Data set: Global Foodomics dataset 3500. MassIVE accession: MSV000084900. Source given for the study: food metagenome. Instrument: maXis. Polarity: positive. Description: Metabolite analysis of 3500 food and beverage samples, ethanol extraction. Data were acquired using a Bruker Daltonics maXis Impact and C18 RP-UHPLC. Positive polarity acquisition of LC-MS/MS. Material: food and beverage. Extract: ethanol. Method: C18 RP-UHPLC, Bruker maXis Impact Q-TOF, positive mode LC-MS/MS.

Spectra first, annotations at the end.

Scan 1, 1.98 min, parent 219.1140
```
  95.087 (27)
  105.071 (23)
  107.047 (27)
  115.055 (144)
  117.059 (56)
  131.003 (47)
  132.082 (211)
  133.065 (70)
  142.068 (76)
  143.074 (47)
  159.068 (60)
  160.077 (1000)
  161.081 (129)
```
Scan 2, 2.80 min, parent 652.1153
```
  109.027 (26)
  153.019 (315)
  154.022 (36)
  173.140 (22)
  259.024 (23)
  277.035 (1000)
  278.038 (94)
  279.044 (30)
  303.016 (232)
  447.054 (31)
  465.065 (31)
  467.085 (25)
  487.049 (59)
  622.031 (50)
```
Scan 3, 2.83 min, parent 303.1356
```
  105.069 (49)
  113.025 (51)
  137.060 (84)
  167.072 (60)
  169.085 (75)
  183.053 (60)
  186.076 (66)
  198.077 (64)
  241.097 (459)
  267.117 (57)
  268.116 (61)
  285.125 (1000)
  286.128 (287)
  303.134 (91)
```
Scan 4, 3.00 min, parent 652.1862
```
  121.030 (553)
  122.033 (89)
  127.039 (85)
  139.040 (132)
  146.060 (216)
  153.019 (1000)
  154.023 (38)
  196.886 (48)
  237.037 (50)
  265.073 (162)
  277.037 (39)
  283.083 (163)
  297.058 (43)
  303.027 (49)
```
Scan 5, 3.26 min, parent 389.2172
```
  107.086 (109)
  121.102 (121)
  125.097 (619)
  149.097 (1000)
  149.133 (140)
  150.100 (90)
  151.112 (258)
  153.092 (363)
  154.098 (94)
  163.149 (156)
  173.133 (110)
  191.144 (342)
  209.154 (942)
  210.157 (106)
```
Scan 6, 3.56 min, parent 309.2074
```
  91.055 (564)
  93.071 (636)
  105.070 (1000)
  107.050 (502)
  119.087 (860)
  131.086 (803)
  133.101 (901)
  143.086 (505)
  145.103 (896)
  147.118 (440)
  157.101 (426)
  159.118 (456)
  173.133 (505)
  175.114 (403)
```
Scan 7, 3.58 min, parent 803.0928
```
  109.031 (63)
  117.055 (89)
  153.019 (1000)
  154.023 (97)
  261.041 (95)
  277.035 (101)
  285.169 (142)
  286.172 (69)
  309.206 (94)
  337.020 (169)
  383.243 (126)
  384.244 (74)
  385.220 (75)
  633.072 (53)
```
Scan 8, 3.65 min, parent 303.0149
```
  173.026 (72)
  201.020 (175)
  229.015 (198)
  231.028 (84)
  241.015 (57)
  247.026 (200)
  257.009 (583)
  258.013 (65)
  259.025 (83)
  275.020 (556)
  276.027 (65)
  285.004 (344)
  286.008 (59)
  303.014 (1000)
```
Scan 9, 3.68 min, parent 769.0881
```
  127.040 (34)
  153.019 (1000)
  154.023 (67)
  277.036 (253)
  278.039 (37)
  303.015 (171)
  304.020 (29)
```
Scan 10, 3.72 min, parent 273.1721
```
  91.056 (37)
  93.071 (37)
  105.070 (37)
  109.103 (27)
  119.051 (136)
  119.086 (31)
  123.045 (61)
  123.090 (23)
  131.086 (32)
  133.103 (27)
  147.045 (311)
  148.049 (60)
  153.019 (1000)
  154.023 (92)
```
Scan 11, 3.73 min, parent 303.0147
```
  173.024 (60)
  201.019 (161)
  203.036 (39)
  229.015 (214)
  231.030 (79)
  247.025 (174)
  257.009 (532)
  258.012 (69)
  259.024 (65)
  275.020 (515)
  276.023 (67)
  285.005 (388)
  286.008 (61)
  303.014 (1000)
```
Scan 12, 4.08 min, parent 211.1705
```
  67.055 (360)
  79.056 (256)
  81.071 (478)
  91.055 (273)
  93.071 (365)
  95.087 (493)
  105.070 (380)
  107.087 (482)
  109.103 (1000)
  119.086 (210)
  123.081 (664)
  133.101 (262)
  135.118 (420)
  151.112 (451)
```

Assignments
1 (219.1140): N-Acetylserotonin, C12H14N2O2, [M+H]+, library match (level 2). SMILES CC(=O)NCCc1c[nH]c2ccc(O)cc12.
Fragment ions: 105.071 C8H9+; 115.055 C9H7+; 132.082 C9H10N+ (C3H5NO2 lost); 133.065 C9H9O+ (C3H6N2O lost); 160.077 C10H10NO+ (*CCc1c[nH]c2ccc(O)cc12)
2 (652.1153): Level 3: C27H22O18 | [M+NH4]+ | Corilagin or isomer | O=C(OC1OC2COC(=O)c3cc(O)c(O)c(O)c3-c3c(cc(O)c(O)c3O)C(=O)OC(C2O)C1O)c1cc(O)c(O)c(O)c1.
Fragment ions: 153.019 C7H5O4+; 277.035 C13H9O7+
3 (303.1356): Ion C16H19N2O4+, likely [M+H]+ of C16H18N2O4; structure open.
Fragment ions: 113.025 C5H5O3+; 137.060 C8H9O2+; 167.072 C9H11O3+; 198.077 C9H12NO4+; 267.117 C16H15N2O2+ (2 H2O lost); 285.125 C16H17N2O3+ (H2O lost); 303.134 C16H19N2O4+ (precursor)
4 (652.1862): Unassigned.
5 (389.2172): Ion C19H33O8+, likely [M+H]+ of C19H32O8; structure open.
Fragment ions: 107.086 C8H11+; 121.102 C9H13+; 125.097 C8H13O+; 149.097 C10H13O+; 149.133 C11H17+; 151.112 C10H15O+; 153.092 C9H13O2+; 163.149 C12H19+; 191.144 C13H19O+; 209.154 C13H21O2+
6 (309.2074): The ion is C18H29O4+.
Fragment ions: 91.055 C7H7+; 93.071 C7H9+; 105.070 C8H9+; 107.050 C7H7O+; 119.087 C9H11+; 131.086 C10H11+; 145.103 C11H13+; 147.118 C11H15+; 159.118 C12H15+; 173.133 C13H17+; 175.114 C12H15O+
7 (803.0928): Unknown.
8 (303.0149): Neutral formula C14H6O8 ([M+H]+); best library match Ellagic acid, SMILES O=c1oc2c(O)c(O)cc3c(=O)oc4c(O)c(O)cc1c4c23. Co-elutes with 9, which gives this ion as a fragment: possibly formed in the source.
Fragment ions: 247.026 C12H7O6+ (C2O2 lost); 259.025 C13H7O6+ (CO2 lost); 275.020 C13H7O7+ (CO lost); 303.014 C14H7O8+ (precursor)
9 (769.0881): The ion is C34H25O21+. Likely class: Tannins.
Fragment ions: 153.019 C7H5O4+; 277.036 C13H9O7+
10 (273.1721): Unassigned.
11 (303.0147): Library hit: Ellagic acid; C14H6O8; [M+H]+; O=c1oc2c(O)c(O)cc3c(=O)oc4c(O)c(O)cc1c4c23. May be an in-source fragment of 9.
Fragment ions: 203.036 C11H7O4+ (C3O4 lost); 231.030 C12H7O5+ (C2O3 lost); 247.025 C12H7O6+ (C2O2 lost); 259.024 C13H7O6+ (CO2 lost); 275.020 C13H7O7+ (CO lost); 303.014 C14H7O8+ (precursor)
12 (211.1705): The ion is C13H23O2+.
Fragment ions: 67.055 C5H7+; 81.071 C6H9+; 91.055 C7H7+; 93.071 C7H9+; 95.087 C7H11+; 105.070 C8H9+; 107.087 C8H11+; 109.103 C8H13+; 135.118 C10H15+ (C3H8O2 lost)
